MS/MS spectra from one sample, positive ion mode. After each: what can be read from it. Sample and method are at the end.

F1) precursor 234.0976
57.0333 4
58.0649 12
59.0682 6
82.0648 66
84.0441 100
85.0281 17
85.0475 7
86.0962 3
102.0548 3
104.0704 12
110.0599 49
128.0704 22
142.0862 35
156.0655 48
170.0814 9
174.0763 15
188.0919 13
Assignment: C9H16NO6+; most likely C9H15NO6 as [M+H]+. No structure assigned. Class: Carboxylic acids and derivatives. Confidence 1.00. Eluted at 67 s.
Peak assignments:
- 58.0649: C3H8N+
- 82.0648: C5H8N+
- 84.0441: C4H6NO+
- 85.0281: C4H5O2+
- 104.0704: C4H10NO2+
- 110.0599: C6H8NO+
- 128.0704: C6H10NO2+
- 142.0862: C7H12NO2+
- 156.0655: C7H10NO3+
- 170.0814: C8H12NO3+
- 174.0763: C7H12NO4+
- 188.0919: C8H14NO4+
Structure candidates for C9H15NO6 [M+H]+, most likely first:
- COC(=O)C(C)NC(CCC(=O)O)C(=O)O (in silico) 0.15
- other 0.85

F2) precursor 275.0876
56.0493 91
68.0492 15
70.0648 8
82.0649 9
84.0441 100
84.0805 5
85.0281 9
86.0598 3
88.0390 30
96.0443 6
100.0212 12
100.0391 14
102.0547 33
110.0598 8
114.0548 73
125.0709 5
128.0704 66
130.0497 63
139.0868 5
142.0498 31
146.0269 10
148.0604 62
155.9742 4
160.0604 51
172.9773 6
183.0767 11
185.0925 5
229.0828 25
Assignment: C10H15N2O7+; most likely C10H14N2O7 as [M+H]+. No structure assigned. Class: Carboxylic acids and derivatives. Confidence 0.76. Eluted at 54 s.
Peak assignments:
- 56.0493: C3H6N+
- 68.0492: C4H6N+
- 70.0648: C4H8N+
- 82.0649: C5H8N+
- 84.0441: C4H6NO+
- 84.0805: C5H10N+
- 85.0281: C4H5O2+
- 88.0390: C3H6NO2+
- 96.0443: C5H6NO+
- 100.0391: C4H6NO2+
- 102.0547: C4H8NO2+
- 110.0598: C6H8NO+
- 114.0548: C5H8NO2+
- 125.0709: C6H9N2O+
- 128.0704: C6H10NO2+
- 130.0497: C5H8NO3+
- 139.0868: C7H11N2O+
- 142.0498: C6H8NO3+
- 148.0604: C5H10NO4+
- 160.0604: C6H10NO4+
- 183.0767: C8H11N2O3+
- 185.0925: C8H13N2O3+

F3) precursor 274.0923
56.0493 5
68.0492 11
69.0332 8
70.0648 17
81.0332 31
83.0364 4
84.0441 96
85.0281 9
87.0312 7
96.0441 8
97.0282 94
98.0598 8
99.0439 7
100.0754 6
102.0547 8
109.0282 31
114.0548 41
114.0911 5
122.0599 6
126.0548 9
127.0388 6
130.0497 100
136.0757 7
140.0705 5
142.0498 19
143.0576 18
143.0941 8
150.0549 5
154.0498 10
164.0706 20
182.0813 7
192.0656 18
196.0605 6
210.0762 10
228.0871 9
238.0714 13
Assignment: The ion is C11H16NO7+. Class: Carboxylic acids and derivatives. Confidence 0.96. Eluted at 53 s.
Peak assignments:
- 56.0493: C3H6N+
- 68.0492: C4H6N+
- 69.0332: C4H5O+
- 70.0648: C4H8N+
- 81.0332: C5H5O+
- 84.0441: C4H6NO+
- 85.0281: C4H5O2+
- 96.0441: C5H6NO+
- 97.0282: C5H5O2+
- 98.0598: C5H8NO+
- 99.0439: C5H7O2+
- 100.0754: C5H10NO+
- 102.0547: C4H8NO2+
- 109.0282: C6H5O2+
- 114.0548: C5H8NO2+
- 114.0911: C6H12NO+
- 122.0599: C7H8NO+
- 126.0548: C6H8NO2+
- 127.0388: C6H7O3+
- 130.0497: C5H8NO3+
- 136.0757: C8H10NO+
- 140.0705: C7H10NO2+
- 142.0498: C6H8NO3+
- 150.0549: C8H8NO2+
- 154.0498: C7H8NO3+
- 164.0706: C9H10NO2+
- 182.0813: C9H12NO3+
- 192.0656: C10H10NO3+
- 196.0605: C9H10NO4+
- 210.0762: C10H12NO4+
- 228.0871: C10H14NO5+
- 238.0714: C11H12NO5+
Structure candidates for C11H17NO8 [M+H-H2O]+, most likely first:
- O=C(O)C1CCC(=O)N1CC1(O)OCC(O)C(O)C1O 0.08
- N-Fructosyl pyroglutamate, O=C(O)C1CCC(=O)N1CC1(O)OC(CO)C(O)C1O 0.04
- other 0.88

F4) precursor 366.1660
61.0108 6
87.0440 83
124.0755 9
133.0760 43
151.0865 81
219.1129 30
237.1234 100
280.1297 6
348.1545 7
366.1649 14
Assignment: Best formula C17H23N3O6 as [M+H]+; not identified further. Eluted at 69 s.
Peak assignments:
- 87.0440: C4H7O2+
- 124.0755: C7H10NO+
- 133.0760: C8H9N2+
- 151.0865: C8H11N2O+
- 219.1129: C12H15N2O2+
- 237.1234: C12H17N2O3+
- 280.1297: C13H18N3O4+
- 348.1545: C17H22N3O5+
- 366.1649: precursor

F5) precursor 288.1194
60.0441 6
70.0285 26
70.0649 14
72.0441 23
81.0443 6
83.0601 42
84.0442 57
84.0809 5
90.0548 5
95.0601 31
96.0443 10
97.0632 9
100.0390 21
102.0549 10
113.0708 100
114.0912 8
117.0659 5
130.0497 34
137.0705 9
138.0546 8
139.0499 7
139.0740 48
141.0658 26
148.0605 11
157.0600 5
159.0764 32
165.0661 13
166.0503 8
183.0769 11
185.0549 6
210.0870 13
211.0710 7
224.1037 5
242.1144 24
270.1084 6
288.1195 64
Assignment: C11H18N3O6+; most likely C11H17N3O6 as [M+H]+. No structure assigned. Class: Carboxylic acids and derivatives. Confidence 0.84. Eluted at 64 s.
Peak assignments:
- 60.0441: C2H6NO+
- 70.0285: C3H4NO+
- 70.0649: C4H8N+
- 72.0441: C3H6NO+
- 81.0443: C4H5N2+
- 83.0601: C4H7N2+
- 84.0442: C4H6NO+
- 84.0809: C5H10N+
- 90.0548: C3H8NO2+
- 95.0601: C5H7N2+
- 96.0443: C5H6NO+
- 100.0390: C4H6NO2+
- 102.0549: C4H8NO2+
- 113.0708: C5H9N2O+
- 114.0912: C6H12NO+
- 117.0659: C4H9N2O2+
- 130.0497: C5H8NO3+
- 137.0705: C7H9N2O+
- 138.0546: C7H8NO2+
- 139.0499: C6H7N2O2+
- 139.0740: C6H9N3O+•
- 141.0658: C6H9N2O2+
- 148.0605: C5H10NO4+
- 157.0600: C6H9N2O3+
- 159.0764: C6H11N2O3+
- 165.0661: C8H9N2O2+
- 166.0503: C8H8NO3+
- 183.0769: C8H11N2O3+
- 185.0549: C7H9N2O4+
- 210.0870: C9H12N3O3+
- 211.0710: C9H11N2O4+
- 270.1084: C11H16N3O5+
- 288.1195: precursor
Structure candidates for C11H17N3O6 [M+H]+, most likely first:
- CC1=NC(C(=O)NC(CCC(=O)O)C(=O)O)C(O)CN1 (in silico) 0.09
- NC(CC1CC=NO1)C(=O)NC(CCC(=O)O)C(=O)O (in silico) 0.03
- other 0.88

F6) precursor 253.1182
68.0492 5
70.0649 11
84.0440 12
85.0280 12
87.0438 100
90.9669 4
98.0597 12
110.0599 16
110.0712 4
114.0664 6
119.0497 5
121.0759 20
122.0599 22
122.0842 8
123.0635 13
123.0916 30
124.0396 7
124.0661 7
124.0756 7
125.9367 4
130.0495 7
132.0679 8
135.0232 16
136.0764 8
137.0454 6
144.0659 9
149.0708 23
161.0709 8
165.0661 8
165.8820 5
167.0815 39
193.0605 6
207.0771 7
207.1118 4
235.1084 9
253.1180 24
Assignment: The ion is C12H17N2O4+. Confidence 0.99. Eluted at 73 s.
Peak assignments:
- 68.0492: C4H6N+
- 70.0649: C4H8N+
- 84.0440: C4H6NO+
- 85.0280: C4H5O2+
- 87.0438: C4H7O2+
- 98.0597: C5H8NO+
- 110.0599: C6H8NO+
- 119.0497: C8H7O+
- 121.0759: C7H9N2+
- 122.0599: C7H8NO+
- 123.0916: C7H11N2+
- 124.0396: C6H6NO2+
- 124.0756: C7H10NO+
- 130.0495: C5H8NO3+
- 136.0764: C8H10NO+
- 144.0659: C6H10NO3+
- 149.0708: C8H9N2O+
- 161.0709: C9H9N2O+
- 165.0661: C8H9N2O2+
- 167.0815: C8H11N2O2+
- 193.0605: C9H9N2O3+
- 207.0771: C10H11N2O3+
- 207.1118: C11H15N2O2+
- 235.1084: C12H15N2O3+
- 253.1180: precursor

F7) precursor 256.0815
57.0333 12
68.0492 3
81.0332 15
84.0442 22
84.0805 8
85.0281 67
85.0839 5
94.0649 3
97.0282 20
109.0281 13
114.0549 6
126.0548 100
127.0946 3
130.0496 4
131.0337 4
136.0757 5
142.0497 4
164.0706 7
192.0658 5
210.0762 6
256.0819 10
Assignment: The ion is C11H14NO6+. Confidence 0.99. Eluted at 68 s.
Peak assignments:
- 57.0333: C3H5O+
- 81.0332: C5H5O+
- 84.0442: C4H6NO+
- 84.0805: C5H10N+
- 85.0281: C4H5O2+
- 97.0282: C5H5O2+
- 109.0281: C6H5O2+
- 114.0549: C5H8NO2+
- 126.0548: C6H8NO2+
- 131.0337: C5H7O4+
- 136.0757: C8H10NO+
- 164.0706: C9H10NO2+
- 192.0658: C10H10NO3+
- 210.0762: C10H12NO4+
- 256.0819: precursor

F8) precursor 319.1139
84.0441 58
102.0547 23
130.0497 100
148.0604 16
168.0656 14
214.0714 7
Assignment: C12H19N2O8+; most likely C12H18N2O8 as [M+H]+. No structure assigned. Class: Carboxylic acids and derivatives. Confidence 0.99. Eluted at 71 s.
Peak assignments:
- 84.0441: C4H6NO+
- 102.0547: C4H8NO2+
- 130.0497: C5H8NO3+
- 148.0604: C5H10NO4+
- 168.0656: C8H10NO3+
- 214.0714: C9H12NO5+
Structure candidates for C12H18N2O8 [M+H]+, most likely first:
- CC(=O)NC(CCC(=O)NC(CCC(=O)O)C(=O)O)C(=O)O (in silico) 0.19
- CC(=O)NC(CCC(=O)O)C(=O)NC(CCC(=O)O)C(=O)O 0.04
- other 0.77

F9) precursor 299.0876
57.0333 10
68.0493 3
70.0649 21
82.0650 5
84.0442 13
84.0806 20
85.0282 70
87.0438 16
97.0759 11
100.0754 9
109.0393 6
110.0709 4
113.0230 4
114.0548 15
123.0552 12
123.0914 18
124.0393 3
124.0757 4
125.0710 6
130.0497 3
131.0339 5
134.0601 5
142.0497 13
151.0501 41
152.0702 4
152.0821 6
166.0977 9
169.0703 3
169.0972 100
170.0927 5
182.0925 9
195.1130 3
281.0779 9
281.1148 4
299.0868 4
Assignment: Tentative composition C12H15N2O7+. Confidence 0.59. Eluted at 66 s.
Peak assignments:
- 57.0333: C3H5O+
- 70.0649: C4H8N+
- 82.0650: C5H8N+
- 84.0442: C4H6NO+
- 84.0806: C5H10N+
- 85.0282: C4H5O2+
- 87.0438: C4H7O2+
- 97.0759: C5H9N2+
- 100.0754: C5H10NO+
- 109.0393: C5H5N2O+
- 114.0548: C5H8NO2+
- 123.0552: C6H7N2O+
- 123.0914: C7H11N2+
- 125.0710: C6H9N2O+
- 131.0339: C5H7O4+
- 134.0601: C8H8NO+
- 142.0497: C6H8NO3+
- 151.0501: C7H7N2O2+
- 152.0702: C8H10NO2+
- 169.0972: C8H13N2O2+
- 299.0868: precursor

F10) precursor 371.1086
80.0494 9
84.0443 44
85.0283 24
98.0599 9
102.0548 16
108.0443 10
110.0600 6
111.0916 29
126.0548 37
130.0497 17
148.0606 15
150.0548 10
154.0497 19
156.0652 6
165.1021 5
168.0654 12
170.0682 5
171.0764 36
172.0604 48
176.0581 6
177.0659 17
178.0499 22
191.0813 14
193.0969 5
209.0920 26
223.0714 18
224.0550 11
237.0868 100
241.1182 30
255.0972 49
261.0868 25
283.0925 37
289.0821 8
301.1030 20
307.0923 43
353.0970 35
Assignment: C15H19N2O9+; most likely C15H18N2O9 as [M+H]+. No structure assigned. Confidence 0.87. Eluted at 55 s.
Peak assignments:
- 80.0494: C5H6N+
- 84.0443: C4H6NO+
- 85.0283: C4H5O2+
- 98.0599: C5H8NO+
- 102.0548: C4H8NO2+
- 108.0443: C6H6NO+
- 110.0600: C6H8NO+
- 111.0916: C6H11N2+
- 126.0548: C6H8NO2+
- 130.0497: C5H8NO3+
- 148.0606: C5H10NO4+
- 150.0548: C8H8NO2+
- 154.0497: C7H8NO3+
- 156.0652: C7H10NO3+
- 165.1021: C9H13N2O+
- 168.0654: C8H10NO3+
- 171.0764: C7H11N2O3+
- 172.0604: C7H10NO4+
- 177.0659: C9H9N2O2+
- 178.0499: C9H8NO3+
- 191.0813: C10H11N2O2+
- 193.0969: C10H13N2O2+
- 209.0920: C10H13N2O3+
- 223.0714: C10H11N2O4+
- 224.0550: C10H10NO5+
- 237.0868: C11H13N2O4+
- 241.1182: C11H17N2O4+
- 255.0972: C11H15N2O5+
- 261.0868: C13H13N2O4+
- 283.0925: C12H15N2O6+
- 289.0821: C14H13N2O5+
- 301.1030: C12H17N2O7+
- 307.0923: C14H15N2O6+
- 353.0970: C15H17N2O8+

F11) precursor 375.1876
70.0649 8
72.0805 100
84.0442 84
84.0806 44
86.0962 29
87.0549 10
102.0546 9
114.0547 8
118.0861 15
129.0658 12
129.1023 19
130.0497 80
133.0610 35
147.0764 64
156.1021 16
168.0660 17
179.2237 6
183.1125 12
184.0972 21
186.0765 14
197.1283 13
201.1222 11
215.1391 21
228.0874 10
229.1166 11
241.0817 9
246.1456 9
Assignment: C15H27N4O7+; most likely C15H26N4O7 as [M+H]+. No structure assigned. Confidence 0.94. Eluted at 74 s.
Peak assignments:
- 70.0649: C4H8N+
- 72.0805: C4H10N+
- 84.0442: C4H6NO+
- 84.0806: C5H10N+
- 86.0962: C5H12N+
- 87.0549: C3H7N2O+
- 102.0546: C4H8NO2+
- 114.0547: C5H8NO2+
- 118.0861: C5H12NO2+
- 129.0658: C5H9N2O2+
- 129.1023: C6H13N2O+
- 130.0497: C5H8NO3+
- 133.0610: C4H9N2O3+
- 147.0764: C5H11N2O3+
- 156.1021: C8H14NO2+
- 168.0660: C8H10NO3+
- 183.1125: C9H15N2O2+
- 184.0972: C9H14NO3+
- 186.0765: C8H12NO4+
- 197.1283: C10H17N2O2+
- 201.1222: C9H17N2O3+
- 215.1391: C10H19N2O3+
- 241.0817: C10H13N2O5+

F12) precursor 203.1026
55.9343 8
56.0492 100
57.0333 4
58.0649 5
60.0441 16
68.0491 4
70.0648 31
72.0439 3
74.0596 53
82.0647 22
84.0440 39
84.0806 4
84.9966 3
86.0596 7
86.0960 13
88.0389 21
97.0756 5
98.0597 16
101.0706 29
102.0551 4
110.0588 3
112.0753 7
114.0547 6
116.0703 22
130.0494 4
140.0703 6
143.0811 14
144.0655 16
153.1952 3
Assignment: The ion is C8H15N2O4+. Class: Carboxylic acids and derivatives. Confidence 1.00. Eluted at 59 s.
Peak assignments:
- 56.0492: C3H6N+
- 58.0649: C3H8N+
- 60.0441: C2H6NO+
- 68.0491: C4H6N+
- 70.0648: C4H8N+
- 74.0596: C3H8NO+
- 82.0647: C5H8N+
- 84.0440: C4H6NO+
- 86.0596: C4H8NO+
- 86.0960: C5H12N+
- 88.0389: C3H6NO2+
- 97.0756: C5H9N2+
- 98.0597: C5H8NO+
- 101.0706: C4H9N2O+
- 112.0753: C6H10NO+
- 114.0547: C5H8NO2+
- 116.0703: C5H10NO2+
- 140.0703: C7H10NO2+
- 143.0811: C6H11N2O2+
- 144.0655: C6H10NO3+

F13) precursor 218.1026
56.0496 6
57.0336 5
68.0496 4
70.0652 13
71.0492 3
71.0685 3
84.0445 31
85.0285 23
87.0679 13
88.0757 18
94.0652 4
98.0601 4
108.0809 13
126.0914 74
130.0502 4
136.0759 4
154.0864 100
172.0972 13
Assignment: C9H16NO5+; most likely C9H15NO5 as [M+H]+. No structure assigned. Class: Carboxylic acids and derivatives. Confidence 0.95. Eluted at 54 s.
Peak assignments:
- 56.0496: C3H6N+
- 57.0336: C3H5O+
- 70.0652: C4H8N+
- 84.0445: C4H6NO+
- 85.0285: C4H5O2+
- 88.0757: C4H10NO+
- 98.0601: C5H8NO+
- 108.0809: C7H10N+
- 126.0914: C7H12NO+
- 154.0864: C8H12NO2+
- 172.0972: C8H14NO3+
Structure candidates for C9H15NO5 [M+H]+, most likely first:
- CC(=O)C(C)NC(CCC(=O)O)C(=O)O (in silico) 0.18
- other 0.82

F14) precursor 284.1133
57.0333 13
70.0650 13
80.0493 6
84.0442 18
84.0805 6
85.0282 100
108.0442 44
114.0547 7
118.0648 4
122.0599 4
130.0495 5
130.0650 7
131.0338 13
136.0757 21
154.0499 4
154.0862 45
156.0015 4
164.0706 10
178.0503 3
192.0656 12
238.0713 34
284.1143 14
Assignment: Tentative composition C13H18NO6+. Confidence 0.65. Eluted at 73 s.
Peak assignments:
- 57.0333: C3H5O+
- 70.0650: C4H8N+
- 80.0493: C5H6N+
- 84.0442: C4H6NO+
- 84.0805: C5H10N+
- 85.0282: C4H5O2+
- 108.0442: C6H6NO+
- 114.0547: C5H8NO2+
- 118.0648: C8H8N+
- 130.0495: C5H8NO3+
- 130.0650: C9H8N+
- 131.0338: C5H7O4+
- 136.0757: C8H10NO+
- 154.0862: C8H12NO2+
- 164.0706: C9H10NO2+
- 192.0656: C10H10NO3+
- 238.0713: C11H12NO5+
- 284.1143: precursor

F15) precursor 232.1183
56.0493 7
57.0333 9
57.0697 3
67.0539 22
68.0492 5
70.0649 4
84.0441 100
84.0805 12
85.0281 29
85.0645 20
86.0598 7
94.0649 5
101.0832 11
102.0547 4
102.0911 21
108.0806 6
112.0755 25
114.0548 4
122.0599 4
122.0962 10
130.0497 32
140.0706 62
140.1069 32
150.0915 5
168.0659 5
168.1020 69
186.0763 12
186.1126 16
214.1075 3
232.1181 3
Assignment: C10H18NO5+; most likely C10H17NO5 as [M+H]+. No structure assigned. Class: Carboxylic acids and derivatives. Confidence 0.90. Eluted at 55 s.
Peak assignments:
- 56.0493: C3H6N+
- 57.0333: C3H5O+
- 67.0539: C5H7+
- 68.0492: C4H6N+
- 70.0649: C4H8N+
- 84.0441: C4H6NO+
- 84.0805: C5H10N+
- 85.0281: C4H5O2+
- 85.0645: C5H9O+
- 86.0598: C4H8NO+
- 94.0649: C6H8N+
- 102.0547: C4H8NO2+
- 102.0911: C5H12NO+
- 108.0806: C7H10N+
- 112.0755: C6H10NO+
- 114.0548: C5H8NO2+
- 122.0599: C7H8NO+
- 122.0962: C8H12N+
- 130.0497: C5H8NO3+
- 140.0706: C7H10NO2+
- 140.1069: C8H14NO+
- 150.0915: C9H12NO+
- 168.0659: C8H10NO3+
- 168.1020: C9H14NO2+
- 186.0763: C8H12NO4+
- 186.1126: C9H16NO3+
- 232.1181: precursor

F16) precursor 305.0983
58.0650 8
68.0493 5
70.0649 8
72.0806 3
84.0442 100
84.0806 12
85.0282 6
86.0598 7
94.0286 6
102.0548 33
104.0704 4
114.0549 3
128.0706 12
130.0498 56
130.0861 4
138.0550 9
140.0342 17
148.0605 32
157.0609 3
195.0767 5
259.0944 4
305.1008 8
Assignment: C11H17N2O8+; most likely C11H16N2O8 as [M+H]+. No structure assigned. Class: Carboxylic acids and derivatives. Confidence 0.95. Eluted at 52 s.
Peak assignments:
- 58.0650: C3H8N+
- 68.0493: C4H6N+
- 70.0649: C4H8N+
- 84.0442: C4H6NO+
- 84.0806: C5H10N+
- 85.0282: C4H5O2+
- 86.0598: C4H8NO+
- 94.0286: C5H4NO+
- 102.0548: C4H8NO2+
- 104.0704: C4H10NO2+
- 128.0706: C6H10NO2+
- 130.0498: C5H8NO3+
- 130.0861: C6H12NO2+
- 138.0550: C7H8NO2+
- 140.0342: C6H6NO3+
- 148.0605: C5H10NO4+
- 195.0767: C9H11N2O3+
- 305.1008: precursor
Structure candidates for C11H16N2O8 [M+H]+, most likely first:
- NC(CCC(=O)O)C(=O)C(=O)NC(CCC(=O)O)C(=O)O 0.05
- O=C(O)CCC(N=CNC(CCC(=O)O)C(=O)O)C(=O)O (in silico) 0.05
- other 0.90

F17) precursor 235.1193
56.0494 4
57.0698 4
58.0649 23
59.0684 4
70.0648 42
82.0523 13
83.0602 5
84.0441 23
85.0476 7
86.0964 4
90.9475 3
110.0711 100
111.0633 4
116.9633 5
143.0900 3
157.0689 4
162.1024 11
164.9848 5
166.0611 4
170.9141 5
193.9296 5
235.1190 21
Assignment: Level 3: C11H14N4O2 | [M+H]+ | Cyclo(his-pro) or isomer | O=C1NC(Cc2cnc[nH]2)C(=O)N2CCCC12. Compound class: Organic acids and derivatives > Carboxylic acids and derivatives. Eluted at 68 s.
Peak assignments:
- 70.0648: C4H8N+
- 83.0602: C4H7N2+
- 110.0711: C5H8N3+
- 162.1024: C9H12N3+
- 166.0611: C7H8N3O2+
- 235.1190: precursor

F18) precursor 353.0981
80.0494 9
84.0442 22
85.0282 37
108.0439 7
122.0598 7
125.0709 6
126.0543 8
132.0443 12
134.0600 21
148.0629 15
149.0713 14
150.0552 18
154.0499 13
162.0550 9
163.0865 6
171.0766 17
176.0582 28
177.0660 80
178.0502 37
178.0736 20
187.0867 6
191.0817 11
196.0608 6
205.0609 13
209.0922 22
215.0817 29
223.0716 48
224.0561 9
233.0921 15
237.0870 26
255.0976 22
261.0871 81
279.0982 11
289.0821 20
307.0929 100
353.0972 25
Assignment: The ion is C15H17N2O8+. Confidence 0.92. Eluted at 55 s.
Peak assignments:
- 80.0494: C5H6N+
- 84.0442: C4H6NO+
- 85.0282: C4H5O2+
- 108.0439: C6H6NO+
- 122.0598: C7H8NO+
- 125.0709: C6H9N2O+
- 126.0543: C6H8NO2+
- 132.0443: C8H6NO+
- 134.0600: C8H8NO+
- 148.0629: C8H8N2O+•
- 149.0713: C8H9N2O+
- 150.0552: C8H8NO2+
- 154.0499: C7H8NO3+
- 162.0550: C9H8NO2+
- 163.0865: C9H11N2O+
- 171.0766: C7H11N2O3+
- 176.0582: C9H8N2O2+•
- 177.0660: C9H9N2O2+
- 178.0502: C9H8NO3+
- 178.0736: C9H10N2O2+•
- 187.0867: C11H11N2O+
- 191.0817: C10H11N2O2+
- 196.0608: C9H10NO4+
- 205.0609: C10H9N2O3+
- 209.0922: C10H13N2O3+
- 215.0817: C12H11N2O2+
- 223.0716: C10H11N2O4+
- 233.0921: C12H13N2O3+
- 237.0870: C11H13N2O4+
- 255.0976: C11H15N2O5+
- 261.0871: C13H13N2O4+
- 289.0821: C14H13N2O5+
- 307.0929: C14H15N2O6+
- 353.0972: precursor

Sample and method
Species: Amycolatopsis japonicum
MS platform: Orbitrap ID-X
Study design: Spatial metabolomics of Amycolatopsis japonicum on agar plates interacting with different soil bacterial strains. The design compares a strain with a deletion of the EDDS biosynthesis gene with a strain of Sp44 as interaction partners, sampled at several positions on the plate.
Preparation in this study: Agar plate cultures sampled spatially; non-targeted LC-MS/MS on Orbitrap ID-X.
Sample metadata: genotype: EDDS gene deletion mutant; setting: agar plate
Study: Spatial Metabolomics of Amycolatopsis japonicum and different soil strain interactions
